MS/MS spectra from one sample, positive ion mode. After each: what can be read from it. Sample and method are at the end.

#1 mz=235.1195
• (57.070; 2)
• (70.065; 38) C4H8N+ loss of C7H7N3O2
• (81.045; 2) C4H5N2+ loss of C7H10N2O2
• (82.052; 13)
• (83.060; 5) C4H7N2+ loss of C7H8N2O2
• (93.044; 2) C5H5N2+ loss of C6H10N2O2
• (95.060; 2) C5H7N2+ loss of C6H8N2O2
• (110.071; 100) C5H8N3+ loss of C6H7NO2
• (121.039; 1) C6H5N2O+ loss of C5H10N2O
• (123.055; 1) C6H7N2O+ loss of C5H8N2O
• (137.071; 1) C7H9N2O+ loss of C4H6N2O
• (138.066; 1) C6H8N3O+ loss of C5H7NO
• (149.071; 1) C8H9N2O+ loss of C3H6N2O
• (162.103; 11) C9H12N3+ loss of C2H3NO2
• (166.061; 4) C7H8N3O2+ loss of C4H7N
• (207.124; 3) C10H15N4O+ loss of CO
• (217.108; 1) C11H13N4O+ loss of H2O
• (235.119; 26) C11H15N4O2+ precursor
Annotation: [M+H]+, C11H14N4O2, N1C(=O)C2CCCN2C(=O)C1Cc1cnc[nH]1, Cyclo(his-pro) [level 2]. Belongs to Organic acids and derivatives > Carboxylic acids and derivatives. Eluted at 1.1 min.

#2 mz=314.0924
• (84.081; 2)
• (97.029; 54) C5H5O2+
• (136.062; 100) C5H6N5+ protonated adenine
• (138.022; 15)
• (143.016; 4) C6H7O2S+ loss of C5H9N5O2
• (164.057; 4) C6H6N5O+ loss of C5H10O3S
• (178.073; 2)
• (210.969; 2)
Annotation: Neutral formula C11H15N5O4S ([M+H]+); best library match 5'-Deoxy-5'-(methylsulfinyl)adenosine, SMILES CS(=O)CC1OC(n2cnc3c(N)ncnc32)C(O)C1O. Compound class: Nucleosides, nucleotides, and analogues / 5'-deoxyribonucleosides. Eluted at 1.1 min.

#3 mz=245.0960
• (56.049; 2)
• (70.065; 27) C4H8N+ loss of C6H9NO3S
• (72.937; 1)
• (74.060; 2)
• (75.026; 2)
• (82.065; 1)
• (84.044; 7) C4H6NO+ loss of C6H11NO2S
• (84.081; 2)
• (102.055; 2)
• (113.964; 1)
• (125.071; 100) C6H9N2O+ loss of C4H8O2S
• (130.979; 3)
• (140.071; 1)
• (153.066; 2)
• (153.102; 16) C8H13N2O+ loss of C2H4O2S
• (163.018; 2)
• (181.098; 89) C9H13N2O2+ loss of CH4OS
• (199.019; 3)
• (217.029; 1)
• (227.086; 2)
• (245.100; 11)
Annotation: C10H17N2O3S+; most likely C10H16N2O3S as [M+H]+. No structure assigned. Eluted at 1.2 min.
Possible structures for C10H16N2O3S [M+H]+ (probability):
  Cyclo(L-Pro-OMet), C[S+]([O-])CCC1NC(=O)C2CCCN2C1=O, p=49%
  not listed, p=51%

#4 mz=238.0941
• (55.934; 1)
• (56.050; 2)
• (70.065; 1)
• (90.948; 2)
• (93.983; 1)
• (115.956; 1)
• (122.848; 1)
• (124.051; 9) C5H6N3O+ loss of C4H6N2O2
• (129.971; 1)
• (133.966; 2)
• (142.061; 3)
• (147.981; 1)
• (149.046; 9) C6H5N4O+ loss of C3H7NO2
• (150.066; 2)
• (152.057; 1)
• (166.072; 100) C6H8N5O+ loss of C3H4O2
• (167.057; 11) C6H7N4O2+ loss of C3H5NO
• (168.077; 1)
• (177.992; 3)
• (178.073; 2)
• (192.088; 42) C8H10N5O+ loss of CH2O2
• (193.071; 1)
• (202.073; 2)
• (220.083; 5) C9H10N5O2+ loss of H2O
• (238.094; 13) C9H12N5O3+ precursor
Annotation: C9H12N5O3+; most likely C9H11N5O3 as [M+H]+. No structure assigned. Eluted at 1.2 min.

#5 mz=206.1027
• (53.039; 4) C4H5+ loss of C4H11NO5
• (55.018; 12) C3H3O+ loss of C5H13NO4
• (55.054; 7) C4H7+ loss of C4H9NO5
• (55.934; 2)
• (59.049; 8) C3H7O+ loss of C5H9NO4
• (69.033; 5) C4H5O+ loss of C4H11NO4
• (70.029; 16) C3H4NO+ loss of C5H12O4
• (70.065; 1)
• (71.049; 29) C4H7O+ loss of C4H9NO4
• (72.044; 50) C3H6NO+ loss of C5H10O4
• (72.081; 2) C4H10N+ loss of C4H6O5
• (72.937; 1)
• (73.028; 29) C3H5O2+ loss of C5H11NO3
• (73.065; 3) C4H9O+ loss of C4H7NO4
• (74.023; 2) C2H4NO2+ loss of C6H12O3
• (81.033; 2) C5H5O+ loss of C3H11NO4
• (82.065; 3) C5H8N+ loss of C3H8O5
• (89.060; 7) C4H9O2+ loss of C4H7NO3
• (90.055; 100) C3H8NO2+ loss of C5H8O3
• (98.024; 10) C4H4NO2+ loss of C4H12O3
• (98.031; 1)
• (98.060; 2) C5H8NO+ loss of C3H8O4
• (99.044; 14) C5H7O2+ loss of C3H9NO3
• (100.039; 4) C4H6NO2+ loss of C4H10O3
• (100.076; 3)
• (110.060; 7) C6H8NO+ loss of C2H8O4
• (116.034; 11) C4H6NO3+ loss of C4H10O2
• (116.071; 4) C5H10NO2+ loss of C3H6O3
• (117.055; 2) C5H9O3+ loss of C3H7NO2
• (128.071; 35) C6H10NO2+ loss of C2H6O3
• (131.950; 1)
• (146.081; 7)
• (160.097; 4)
• (170.081; 8) C8H12NO3+ loss of 2 H2O
• (188.092; 18) C8H14NO4+ loss of H2O
• (206.102; 1) C8H16NO5+ precursor
Annotation: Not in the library, but it fragments like pantothenic acid (CC(C)(CO)C(O)C(=O)NCCC(=O)O) offset by -14.0157 = -CH2. Likely C8H15NO5, observed as [M+H]+. Suggests one CH2 fewer (demethylated form or lower homolog). Treat the relationship as a lead only. Eluted at 1.3 min.

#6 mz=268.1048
• (56.049; 5) C3H6N+
• (59.049; 4) C3H7O+
• (70.065; 3)
• (73.101; 3)
• (76.013; 4)
• (82.073; 4)
• (84.081; 4)
• (121.051; 13) C5H5N4+ loss of C5H9NO4
• (124.050; 13) C5H6N3O+ loss of C5H8N2O3
• (136.062; 13) C5H6N5+ loss of C5H8O4
• (149.046; 7) C6H5N4O+ loss of C4H9NO3
• (152.057; 18) C5H6N5O+ loss of C5H8O3
• (153.041; 4)
• (166.073; 14) C6H8N5O+ loss of C4H6O3
• (167.056; 10) C6H7N4O2+ loss of C4H7NO2
• (178.073; 34) C7H8N5O+ loss of C3H6O3
• (188.057; 8) C8H6N5O+ loss of C2H8O3
• (190.073; 100) C8H8N5O+ loss of C2H6O3
• (191.058; 5)
• (206.068; 13) C8H8N5O2+ loss of C2H6O2
• (208.062; 3)
• (208.084; 97) C8H10N5O2+ loss of C2H4O2
• (218.068; 27) C9H8N5O2+ loss of CH6O2
• (236.079; 24) C9H10N5O3+ loss of CH4O
• (268.105; 18) C10H14N5O4+ precursor
Annotation: C10H14N5O4+; most likely C10H13N5O4 as [M+H]+. No structure assigned. Eluted at 1.3 min.

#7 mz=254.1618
• (70.065; 15) C4H8N+ loss of C7H12N4O2
• (97.076; 1)
• (98.060; 11) C5H8NO+ loss of C6H12N4O
• (112.087; 1)
• (122.097; 1)
• (125.071; 15) C6H9N2O+ loss of C5H11N3O
• (166.134; 2)
• (167.118; 19) C9H15N2O+ loss of C2H5N3O
• (194.129; 10) C10H16N3O+ loss of CH4N2O
• (195.113; 100) C10H15N2O2+ loss of CH5N3
• (237.135; 2)
• (254.161; 17) C11H20N5O2+ precursor
Annotation: Ion formula C11H20N5O2+; adduct and structure open. Class: Carboxylic acids and derivatives. Eluted at 1.3 min.

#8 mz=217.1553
• (55.018; 5) C3H3O+ loss of C7H18N2O2
• (69.070; 6) C5H9+ loss of C5H12N2O3
• (72.044; 2)
• (84.044; 2)
• (86.096; 100) C5H12N+ loss of C5H9NO3
• (87.044; 7) C4H7O2+ loss of C6H14N2O
• (100.039; 19) C4H6NO2+ loss of C6H15NO
• (103.123; 1)
• (115.039; 18) C5H7O3+ loss of C5H14N2
• (168.102; 9) C9H14NO2+ loss of CH7NO
• (185.129; 3)
• (217.155; 3) C10H21N2O3+ precursor
Annotation: C10H21N2O3+; most likely C10H20N2O3 as [M+H]+. No structure assigned. Class: Carboxylic acids and derivatives. Eluted at 1.4 min.
Possible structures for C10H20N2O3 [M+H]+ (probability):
  COC(=O)CCC(=O)NCCCCCN (in silico), p=14%
  not listed, p=86%

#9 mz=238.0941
• (55.934; 8)
• (59.049; 16) C3H7O+ loss of C6H5N5O2
• (71.929; 2)
• (72.937; 5)
• (73.945; 2)
• (87.044; 6) C4H7O2+ loss of C5H5N5O
• (90.947; 8)
• (107.950; 5)
• (110.035; 3)
• (115.956; 7)
• (116.964; 3)
• (124.050; 3)
• (129.971; 6)
• (131.950; 5)
• (133.966; 13)
• (135.030; 5) C5H3N4O+ loss of C4H9NO2
• (145.966; 5)
• (147.982; 6)
• (149.046; 5) C6H5N4O+ loss of C3H7NO2
• (151.977; 3)
• (152.057; 51) C5H6N5O+ loss of C4H6O2
• (153.041; 10) C5H5N4O2+ loss of C4H7NO
• (163.977; 3)
• (164.985; 3)
• (165.993; 4)
• (166.072; 51) C6H8N5O+ loss of C3H4O2
• (167.057; 5) C6H7N4O2+ loss of C3H5NO
• (177.993; 10)
• (178.073; 100) C7H8N5O+ loss of C2H4O2
• (179.056; 3)
• (188.057; 22) C8H6N5O+ loss of CH6O2
• (192.088; 31) C8H10N5O+ loss of CH2O2
• (205.060; 3)
• (206.068; 8) C8H8N5O2+ loss of CH4O
• (220.083; 6) C9H10N5O2+ loss of H2O
• (238.094; 16) C9H12N5O3+ precursor
Annotation: C9H12N5O3+; most likely C9H11N5O3 as [M+H]+. No structure assigned. Eluted at 1.4 min.

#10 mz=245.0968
• (70.065; 18) C4H8N+ loss of C6H9NO3S
• (74.060; 2)
• (75.026; 2)
• (82.065; 1)
• (84.045; 5) C4H6NO+ loss of C6H11NO2S
• (102.055; 2)
• (125.071; 96) C6H9N2O+ loss of C4H8O2S
• (153.066; 2)
• (153.103; 17) C8H13N2O+ loss of C2H4O2S
• (181.098; 100) C9H13N2O2+ loss of CH4OS
• (227.086; 2)
• (245.098; 5) C10H17N2O3S+ precursor
Annotation: C10H17N2O3S+; most likely C10H16N2O3S as [M+H]+. No structure assigned. Eluted at 1.4 min.
Possible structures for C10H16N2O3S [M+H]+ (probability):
  Cyclo(L-Pro-OMet), C[S+]([O-])CCC1NC(=O)C2CCCN2C1=O, p=49%
  not listed, p=51%

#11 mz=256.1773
• (56.939; 5)
• (57.070; 11) C4H9+ loss of C7H13N5O2
• (60.056; 11)
• (62.059; 5) C2H8NO+ loss of C9H14N4O
• (70.065; 18) C4H8N+ loss of C7H14N4O2
• (71.049; 6) C4H7O+ loss of C7H15N5O
• (72.081; 14) C4H10N+ loss of C7H12N4O2
• (84.081; 5) C5H10N+ loss of C6H12N4O2
• (88.076; 6) C4H10NO+ loss of C7H12N4O
• (98.060; 30) C5H8NO+ loss of C6H14N4O
• (112.051; 22) C4H6N3O+ loss of C7H16N2O
• (124.112; 12) C8H14N+ loss of C3H8N4O2
• (127.087; 8) C6H11N2O+ loss of C5H11N3O
• (136.051; 7) C6H6N3O+ loss of C5H16N2O
• (152.107; 15) C9H14NO+ loss of C2H8N4O
• (169.134; 62) C9H17N2O+ loss of C2H5N3O
• (190.146; 5)
• (197.129; 100) C10H17N2O2+ loss of CH5N3
• (256.178; 26) C11H22N5O2+ precursor
Annotation: C11H22N5O2+; most likely C11H21N5O2 as [M+H]+. No structure assigned. Class: Carboxylic acids and derivatives. Eluted at 1.5 min.
Possible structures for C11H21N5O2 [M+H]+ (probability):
  CC(C)C1NC(=O)C(CCCNC(=N)N)NC1=O (in silico), p=20%
  not listed, p=80%

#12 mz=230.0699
• (55.934; 2)
• (56.049; 23) C3H6N+ loss of C3H10O6S
• (57.033; 14) C3H5O+ loss of C3H11NO5S
• (68.049; 3)
• (82.065; 1)
• (108.011; 13) C2H6NO2S+ loss of C4H10O4
• (120.012; 17) C3H6NO2S+ loss of C3H10O4
• (126.022; 36) C2H8NO3S+ loss of C4H8O3
• (138.022; 100) C3H8NO3S+ loss of C3H8O3
• (155.983; 1)
• (164.038; 11) C5H10NO3S+ loss of CH6O3
• (212.060; 1)
• (230.070; 4) C6H16NO6S+ precursor
Annotation: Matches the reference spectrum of TES. Formula C6H15NO6S, ion [M+H]+, structure O=S(=O)(O)CCNC(CO)(CO)CO. (Organic acids and derivatives > Organic sulfonic acids and derivatives). Eluted at 1.5 min.

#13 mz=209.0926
• (55.018; 2)
• (56.049; 1)
• (70.065; 100) C4H8N+ loss of C6H5NO3
• (78.997; 1)
• (79.054; 1)
• (84.044; 37) C4H6NO+ loss of C6H7NO2
• (95.086; 1)
• (97.007; 1)
• (105.013; 6)
• (110.072; 1)
• (113.964; 2)
• (117.013; 4)
• (122.060; 5) C7H8NO+ loss of C3H5NO2
• (123.023; 9)
• (125.071; 5) C6H9N2O+ loss of C4H4O2
• (133.008; 3)
• (135.023; 14)
• (144.959; 1)
• (147.023; 1)
• (150.055; 22) C8H8NO2+ loss of C2H5NO
• (173.039; 2)
• (181.098; 7) C9H13N2O2+ loss of CO
• (209.093; 5) C10H13N2O3+ precursor
Annotation: Ion formula C10H13N2O3+; adduct and structure open. Class: Carboxylic acids and derivatives. Eluted at 1.5 min.
Possible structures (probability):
  1,7-diazatricyclo[7.3.0.03,7]dodecane-2,6,8-trione, O=C1C2CCC(=O)N2C(=O)C2CCCN12 as [M+H]+, p=21%
  Cyclo(Pro-Glu), O=C(O)CCC1NC(=O)C2CCCN2C1=O as [M+H-H2O]+, p=10%
  PyroGlu-Pro, O=C1CCC(C(=O)N2CCCC2C(=O)O)N1 as [M+H-H2O]+, p=6%
  not listed, p=63%

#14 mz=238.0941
• (55.934; 21)
• (59.049; 8) C3H7O+ loss of C6H5N5O2
• (72.937; 18)
• (73.945; 5)
• (87.044; 5) C4H7O2+ loss of C5H5N5O
• (89.940; 7)
• (90.948; 20)
• (107.951; 8)
• (110.035; 3)
• (115.956; 10)
• (116.964; 4)
• (124.051; 7) C5H6N3O+ loss of C4H6N2O2
• (129.971; 14)
• (131.951; 9)
• (133.966; 22)
• (143.950; 4)
• (145.966; 7)
• (147.981; 4)
• (149.046; 8) C6H5N4O+ loss of C3H7NO2
• (149.961; 10)
• (151.977; 30)
• (152.057; 32) C5H6N5O+ loss of C4H6O2
• (153.041; 7) C5H5N4O2+ loss of C4H7NO
• (163.977; 8)
• (164.985; 6)
• (165.993; 15)
• (166.073; 100) C6H8N5O+ loss of C3H4O2
• (167.057; 16) C6H7N4O2+ loss of C3H5NO
• (168.078; 3)
• (177.993; 22)
• (178.073; 75) C7H8N5O+ loss of C2H4O2
• (188.057; 15) C8H6N5O+ loss of CH6O2
• (192.089; 49) C8H10N5O+ loss of CH2O2
• (206.068; 4) C8H8N5O2+ loss of CH4O
• (220.083; 5) C9H10N5O2+ loss of H2O
• (238.094; 21) C9H12N5O3+ precursor
Annotation: C9H12N5O3+; most likely C9H11N5O3 as [M+H]+. No structure assigned. Eluted at 1.5 min.

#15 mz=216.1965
• (55.054; 2)
• (55.935; 8)
• (56.050; 2)
• (57.070; 9) C4H9+ loss of C8H17NO2
• (58.066; 2)
• (59.049; 4) C3H7O+ loss of C9H19NO
• (67.054; 4)
• (68.050; 2)
• (70.065; 5) C4H8N+ loss of C8H18O2
• (72.081; 4)
• (72.937; 2)
• (73.085; 1)
• (73.945; 2)
• (74.060; 2)
• (76.076; 48) C3H10NO+ loss of C9H16O
• (76.999; 1)
• (79.055; 4) C6H7+ loss of C6H19NO2
• (81.070; 7) C6H9+ loss of C6H17NO2
• (82.066; 18) C5H8N+ loss of C7H18O2
• (83.086; 2)
• (84.045; 10) C4H6NO+ loss of C8H20O
• (84.081; 19) C5H10N+ loss of C7H16O2
• (85.065; 14) C5H9O+ loss of C7H17NO
• (87.044; 2)
• (90.948; 3)
• (96.045; 1)
• (98.061; 2)
• (100.076; 3)
• (110.061; 7)
• (116.071; 2)
• (116.108; 100) C6H14NO+ loss of C6H12O
• (117.075; 2)
• (123.118; 6) C9H15+ loss of C3H11NO2
• (138.056; 16)
• (184.061; 3)
• (216.198; 17) C12H26NO2+ precursor
Annotation: C12H26NO2+; most likely C12H25NO2 as [M+H]+. No structure assigned. Eluted at 1.5 min.
Possible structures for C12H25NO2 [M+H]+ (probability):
  1-(2-methoxyethyl)-2,2,6,6-tetramethylpiperidin-4-ol, COCCN1C(C)(C)CC(O)CC1(C)C, p=40%
  not listed, p=60%

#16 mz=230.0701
• (55.934; 1)
• (56.049; 22) C3H6N+ loss of C3H10O6S
• (57.033; 14) C3H5O+ loss of C3H11NO5S
• (68.049; 3)
• (70.065; 1)
• (82.065; 1)
• (108.011; 12) C2H6NO2S+ loss of C4H10O4
• (115.964; 1)
• (116.985; 1)
• (120.011; 17) C3H6NO2S+ loss of C3H10O4
• (126.022; 37) C2H8NO3S+ loss of C4H8O3
• (138.022; 100) C3H8NO3S+ loss of C3H8O3
• (164.038; 11) C5H10NO3S+ loss of CH6O3
• (212.060; 1) C6H14NO5S+ loss of H2O
• (230.070; 3) C6H16NO6S+ precursor
Annotation: Putatively TES (C6H15NO6S, [M+H]+): O=S(=O)(O)CCNC(CO)(CO)CO. Class: Organic acids and derivatives > Organic sulfonic acids and derivatives. Eluted at 1.6 min.

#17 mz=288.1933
• (60.056; 3)
• (69.070; 4) C5H9+
• (70.065; 11) C4H8N+
• (71.049; 3)
• (72.081; 15) C4H10N+
• (84.081; 2)
• (86.060; 2)
• (86.096; 100) C5H12N+
• (100.039; 26) C4H6NO2+ loss of C9H20N2O2
• (112.087; 1)
• (116.070; 2)
• (156.113; 2)
• (158.093; 2)
• (168.102; 15) C9H14NO2+ loss of C4H12N2O2
• (171.150; 3)
• (175.119; 6)
• (185.129; 39) C9H17N2O2+ loss of C4H9NO2
• (186.077; 1)
• (189.123; 1)
• (271.175; 1)
Annotation: C13H26N3O4+; most likely C13H25N3O4 as [M+H]+. No structure assigned. Eluted at 1.6 min.

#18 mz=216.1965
• (55.054; 1) C4H7+ loss of C8H19NO2
• (57.070; 10) C4H9+ loss of C8H17NO2
• (59.049; 4) C3H7O+ loss of C9H19NO
• (67.054; 3) C5H7+ loss of C7H19NO2
• (76.075; 50) C3H10NO+ loss of C9H16O
• (81.070; 6) C6H9+ loss of C6H17NO2
• (82.065; 3)
• (83.085; 2) C6H11+ loss of C6H15NO2
• (84.044; 2)
• (84.081; 17) C5H10N+ loss of C7H16O2
• (85.065; 15) C5H9O+ loss of C7H17NO
• (102.091; 1) C5H12NO+ loss of C7H14O
• (116.107; 100) C6H14NO+ loss of C6H12O
• (123.117; 5) C9H15+ loss of C3H11NO2
• (138.055; 2)
• (142.123; 1)
• (216.196; 20) C12H26NO2+ precursor
Annotation: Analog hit: 4-Hydroxy-1-(2-hydroxyethyl)-2,2,6,6-tetramethylpiperidine | CC1(C)CC(O)CC(C)(C)N1CCO | [M+H]+ | delta +14.0157 | +CH2. Ion C12H26NO2+, neutral C12H25NO2. Probably one more CH2 (methylated form or homolog); the site is not known. The formula is firmer than the structure. Eluted at 1.7 min.

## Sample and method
Organism: Streptomyces coelicolor
Instrument: Orbitrap ID-X
This injection: method: Orbitrap ID-X LC-MS/MS; extract: butanol
Data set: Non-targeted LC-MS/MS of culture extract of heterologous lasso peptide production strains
